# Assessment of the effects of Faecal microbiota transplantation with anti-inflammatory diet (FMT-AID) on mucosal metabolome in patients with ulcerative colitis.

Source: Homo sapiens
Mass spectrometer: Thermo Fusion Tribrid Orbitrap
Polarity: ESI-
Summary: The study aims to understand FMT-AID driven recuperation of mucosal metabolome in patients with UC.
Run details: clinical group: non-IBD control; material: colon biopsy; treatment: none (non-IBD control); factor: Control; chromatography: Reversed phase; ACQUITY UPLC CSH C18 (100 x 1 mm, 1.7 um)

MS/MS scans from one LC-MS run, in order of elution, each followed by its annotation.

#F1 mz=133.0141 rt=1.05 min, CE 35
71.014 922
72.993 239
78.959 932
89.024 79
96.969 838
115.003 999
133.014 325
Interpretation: Composition C4H5O5-; not identified further. Estimated probability 0.99.

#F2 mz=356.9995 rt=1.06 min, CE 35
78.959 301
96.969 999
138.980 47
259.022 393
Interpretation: Composition C6H15O13P2-; not identified further. Estimated probability 0.99.

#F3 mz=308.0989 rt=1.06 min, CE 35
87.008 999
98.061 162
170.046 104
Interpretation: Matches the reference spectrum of N-acetylneuraminate. Formula C11H19NO9, ion [M-H]-, structure CC(=O)NC1C(O)CC(O)(C(=O)O)OC1C(O)C(O)CO. Alternative with the same formula: Aceneuramic acid (CC(=O)NC(C(O)CC(=O)C(=O)O)C(O)C(O)C(O)CO). Compound class: Organic oxygen compounds / Organooxygen compounds.
